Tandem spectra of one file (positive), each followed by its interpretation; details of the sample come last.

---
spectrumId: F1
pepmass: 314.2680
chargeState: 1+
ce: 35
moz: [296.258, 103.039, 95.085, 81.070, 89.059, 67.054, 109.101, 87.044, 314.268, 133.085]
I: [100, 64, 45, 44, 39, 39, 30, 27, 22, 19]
ion: ["C18H34NO2+ (H2O lost)", "C4H7O3+", "C7H11+", "C6H9+", null, "C5H7+", "C8H13+", "C4H7O2+", "C18H36NO3+ (precursor)", null]
Composition C18H36NO3+; not identified further. RT 3.3 min.

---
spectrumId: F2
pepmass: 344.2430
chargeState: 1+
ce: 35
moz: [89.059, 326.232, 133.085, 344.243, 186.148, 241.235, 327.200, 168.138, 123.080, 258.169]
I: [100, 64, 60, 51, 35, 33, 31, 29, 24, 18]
ion: [null, "C18H32NO4+ (H2O lost)", null, "C18H34NO5+ (precursor)", "C10H20NO2+ (C8H14O3 lost)", null, null, "C10H18NO+ (C8H16O4 lost)", "C8H11O+", "C13H24NO4+ (C5H10O lost)"]
Composition C18H34NO5+; not identified further. RT 3.3 min.

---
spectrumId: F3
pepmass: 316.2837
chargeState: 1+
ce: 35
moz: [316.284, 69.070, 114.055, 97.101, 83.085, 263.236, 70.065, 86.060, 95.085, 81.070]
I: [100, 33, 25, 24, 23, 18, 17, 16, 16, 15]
ion: ["C18H38NO3+ (precursor)", "C5H9+", "C5H8NO2+", "C7H13+", "C6H11+", "C18H31O+ (2 H2O + NH3 lost)", "C4H8N+", "C4H8NO+", "C7H11+", "C6H9+"]
Ion formula probably C18H38NO3+. RT 3.3 min.

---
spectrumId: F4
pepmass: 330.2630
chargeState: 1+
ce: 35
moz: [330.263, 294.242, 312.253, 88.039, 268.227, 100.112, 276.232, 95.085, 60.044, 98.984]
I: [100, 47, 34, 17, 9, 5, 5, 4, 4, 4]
ion: ["C18H36NO4+ (precursor)", "C18H32NO2+ (2 H2O lost)", "C18H34NO3+ (H2O lost)", "C3H6NO2+", "C16H30NO2+ (C2H6O2 lost)", "C6H14N+", "C18H30NO+ (3 H2O lost)", "C7H11+", "C2H6NO+", null]
Likely formula C18H35NO4 ([M+H]+, ion C18H36NO4+). RT 3.3 min.

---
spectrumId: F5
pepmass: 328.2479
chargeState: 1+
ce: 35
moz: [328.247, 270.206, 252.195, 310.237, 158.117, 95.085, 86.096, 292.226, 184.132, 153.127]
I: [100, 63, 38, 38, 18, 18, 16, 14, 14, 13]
ion: ["C18H34NO4+ (precursor)", "C15H28NO3+ (C3H6O lost)", "C15H26NO2+ (C3H8O2 lost)", "C18H32NO3+ (H2O lost)", "C8H16NO2+ (C10H18O2 lost)", "C7H11+", "C5H12N+", "C18H30NO2+ (2 H2O lost)", "C10H18NO2+ (C8H16O2 lost)", "C10H17O+ (C8H17NO3 lost)"]
Composition C18H34NO4+; not identified further. RT 3.3 min.

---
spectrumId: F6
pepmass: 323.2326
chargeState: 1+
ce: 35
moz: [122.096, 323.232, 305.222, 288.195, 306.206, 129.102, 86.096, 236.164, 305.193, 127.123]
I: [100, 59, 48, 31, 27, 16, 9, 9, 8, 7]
ion: ["C8H12N+", "C18H31N2O3+ (precursor)", "C18H29N2O2+ (H2O lost)", "C18H26NO2+ (H2O + NH3 lost)", "C18H28NO3+ (NH3 lost)", "C6H13N2O+ (C12H18O2 lost)", "C5H12N+", "C14H22NO2+ (C4H9NO lost)", null, "C7H15N2+ (C11H16O3 lost)"]
Composition C18H31N2O3+; not identified further. RT 3.3 min.

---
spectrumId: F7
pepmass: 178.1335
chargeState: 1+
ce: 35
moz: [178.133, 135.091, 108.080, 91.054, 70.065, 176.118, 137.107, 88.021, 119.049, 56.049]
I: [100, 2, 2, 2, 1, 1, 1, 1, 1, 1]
ion: ["C10H16N3+ (precursor)", "C8H11N2+ (C2H5N lost)", "C7H10N+ (C3H6N2 lost)", "C7H7+ (C3H9N3 lost)", "C4H8N+ (C6H8N2 lost)", null, "C8H13N2+ (C2H3N lost)", null, null, "C3H6N+ (C7H10N2 lost)"]
Composition C10H16N3+; not identified further. RT 3.3 min.

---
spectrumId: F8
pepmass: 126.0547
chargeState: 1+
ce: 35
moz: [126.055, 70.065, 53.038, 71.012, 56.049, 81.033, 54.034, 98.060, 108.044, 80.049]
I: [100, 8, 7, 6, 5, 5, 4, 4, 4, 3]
ion: ["C6H8NO2+ (precursor)", "C4H8N+ (C2O2 lost)", "C4H5+ (C2H3NO2 lost)", "C3H3O2+ (C3H5N lost)", "C3H6N+ (C3H2O2 lost)", "C5H5O+ (CH3NO lost)", "C3H4N+ (C3H4O2 lost)", "C5H8NO+ (CO lost)", "C6H6NO+ (H2O lost)", "C5H6N+ (CH2O2 lost)"]
Composition C6H8NO2+; not identified further. RT 3.3 min.

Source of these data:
Source: Homo sapiens
Mass spectrometer: Obitrap ID-X Tribrid
Study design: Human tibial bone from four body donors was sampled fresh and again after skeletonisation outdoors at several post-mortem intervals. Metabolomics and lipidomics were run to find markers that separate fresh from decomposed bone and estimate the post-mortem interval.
Sample: method: HILIC, positive ESI, metabolomics; time: 872 days post-mortem; clinical group: deceased body donor; decomposition stage: Skeletonised; material: tibial bone
Project: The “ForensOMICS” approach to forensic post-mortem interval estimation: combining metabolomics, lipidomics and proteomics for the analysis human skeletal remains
